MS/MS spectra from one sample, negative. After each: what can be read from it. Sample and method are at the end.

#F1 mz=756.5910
756.5912: 5.6 C43H83NO7P- (precursor)
494.3615: 6.5 C25H53NO6P-
492.3459: 9.4 C25H51NO6P-
476.3503: 2.7
474.3350: 3.9
281.2486: 100.0 C18H33O2-
280.2363: 5.3
279.2329: 75.9 C18H31O2-
Call: Composition C43H83NO7P-; not identified further. Likely class: Glycerophospholipids. Retention 13.0 min. CE 30.

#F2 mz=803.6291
743.6072: 100.0 C42H84N2O6P- loss of C2H4O2
168.0430: 16.8 C4H11NO4P-
78.9589: 2.8
Call: [M+HCOO]- of SM 38:1;O2, C43H87N2O6P. Retention 13.0 min. CE 30.

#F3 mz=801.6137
741.5914: 100.0 C42H82N2O6P- loss of C2H4O2
741.5153: 3.4
651.1926: 2.8
576.8265: 2.5
487.6709: 2.7
433.0077: 3.0
301.1665: 3.2
175.8669: 2.5
168.0426: 21.7 C4H11NO4P-
153.0167: 2.3
133.8219: 2.9
130.1411: 2.4
79.9223: 2.4
78.9587: 4.6 O3P-
Call: Level 3: SM 38:2;O2 | C43H85N2O6P | [M+HCOO]-. Retention 13.0 min. CE 30.

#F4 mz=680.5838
634.5782: 100.0 C40H76NO4- loss of CH2O2
615.2906: 5.2
604.5675: 29.5 C39H74NO3- loss of C2H4O3
545.0862: 5.4
514.0290: 6.3
408.3841: 10.8 C26H50NO2-
406.4775: 6.2
383.3534: 8.9 C24H47O3-
382.3693: 28.5 C24H48NO2-
337.3477: 13.9 C23H45O-
334.0526: 5.2
251.2008: 5.7 C16H27O2-
233.1908: 13.4 C16H25O-
179.0729: 5.9
128.0910: 4.5
Call: Composition C41H78NO6-; not identified further. Likely class: Fatty Acyls. Retention 13.0 min. CE 30.

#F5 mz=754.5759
492.3458: 9.1 C25H51NO6P-
474.3358: 4.1 C25H49NO5P-
279.2328: 100.0 C18H31O2-
277.2176: 2.6
Call: [M-H]- of PE O-38:3, C43H82NO7P. Retention 13.0 min. CE 30.

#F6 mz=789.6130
729.5919: 100.0 C41H82N2O6P- loss of C2H4O2
703.4382: 4.6
630.0300: 4.6
614.3168: 4.7
464.9596: 4.6
421.7943: 4.5
420.4995: 4.1
406.0963: 4.6
385.3247: 4.4
368.0669: 5.0
314.0782: 4.9 C13H17NO6P-
172.2018: 4.1
168.0426: 15.8 C4H11NO4P-
148.8553: 8.1
148.8468: 15.1
148.8390: 15.6
148.8299: 20.7
148.8217: 12.3
148.8138: 8.6
117.8425: 4.6
116.8817: 4.6
Call: SM 37:1;O2, C42H85N2O6P, [M+HCOO]-; sphingomyelin by its class-specific fragments. Retention 13.0 min. CE 30.

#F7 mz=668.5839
622.5777: 100.0 C39H76NO4- loss of CH2O2
574.5591: 11.8 C38H72NO2- loss of C2H6O4
512.6028: 5.0
356.8561: 5.4
337.3474: 7.2 C23H45O-
192.9218: 5.3
89.8903: 5.2
Call: Composition C40H78NO6-; not identified further. Likely class: Fatty Acyls. Retention 13.0 min. CE 30.

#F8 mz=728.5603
728.5603: 3.5 C41H79NO7P- (precursor)
682.6272: 20.1
608.8330: 3.0
464.3147: 11.3 C23H47NO6P-
445.8406: 2.8
384.3552: 3.3
312.6664: 2.9
281.2486: 100.0 C18H33O2-
279.2326: 37.5 C18H31O2-
266.9625: 2.5
253.2172: 5.4 C16H29O2-
Call: Ion C41H79NO7P-, likely [M-H]- of C41H80NO7P; structure open. Likely class: Glycerophospholipids. Retention 13.0 min. CE 30.

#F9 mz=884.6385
824.6199: 5.1 C47H87NO8P- loss of C2H4O2
775.3815: 3.6
484.3598: 3.0
337.3112: 34.0 C22H41O2-
328.6938: 2.9
307.2456: 2.8
281.2481: 7.5 C18H33O2-
279.2328: 100.0 C18H31O2-
240.9114: 3.3
226.8608: 2.9
128.9134: 3.0
112.9853: 8.9
88.8740: 2.7
Call: phosphatidylcholine; PC 18:2_22:1; C48H90NO8P; [M+HCOO]-. Double-bond positions are not determined. Retention 13.0 min. CE 30.

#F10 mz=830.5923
770.5686: 6.5 C43H81NO8P- loss of C2H4O2
508.3397: 4.2 C25H51NO7P-
283.2641: 34.7 C18H35O2-
281.2486: 16.3 C18H33O2-
279.2328: 100.0 C18H31O2-
224.0688: 2.3
168.0429: 2.7
Call: [M+HCOO]- of PC 36:2, C44H84NO8P (rule-based lipid annotation). Retention 13.0 min. CE 30.

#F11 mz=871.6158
812.3333: 2.7
807.2534: 2.5
743.6730: 2.7
743.6063: 26.2
681.8344: 2.3
588.2170: 2.3
579.0371: 2.2
537.8497: 2.4
470.7721: 2.5
413.0103: 2.5
300.2604: 2.3
195.8584: 2.4
168.0436: 2.4
124.9576: 2.3
112.9854: 100.0 C2H2NaO4-
105.0487: 2.0
83.8849: 2.1
Call: Composition C45H89N2NaO10P-; not identified further. Another ion of the same compound would help confirm this. Retention 13.0 min. CE 30.

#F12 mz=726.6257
680.6196: 100.0 C42H82NO5- loss of CH2O2
662.6085: 3.3
644.5974: 2.3
438.3953: 12.6 C27H52NO3-
426.3951: 13.1 C26H52NO3-
425.3842: 2.4
424.3794: 3.8
408.3838: 3.1
383.3528: 26.4 C24H47O3-
382.3686: 6.2 C24H48NO2-
337.3471: 4.1 C23H45O-
295.3213: 2.1
282.2427: 4.4 C17H32NO2-
279.2331: 22.7 C18H31O2-
277.2173: 2.5
265.2168: 4.8 C17H29O2-
255.7942: 2.1
Call: Composition C43H84NO7-; not identified further. Likely class: Sphingolipids. Retention 13.0 min. CE 30.

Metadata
Organism or sample type: Helicoverpa armigera
Acquired on: Thermo Fusion Tribrid Orbitrap
Method: negative mode
Time: early response (0.5-6 h)
Treatment: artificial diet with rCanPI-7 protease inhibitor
Medium: artificial diet
Material: whole larvae
Sample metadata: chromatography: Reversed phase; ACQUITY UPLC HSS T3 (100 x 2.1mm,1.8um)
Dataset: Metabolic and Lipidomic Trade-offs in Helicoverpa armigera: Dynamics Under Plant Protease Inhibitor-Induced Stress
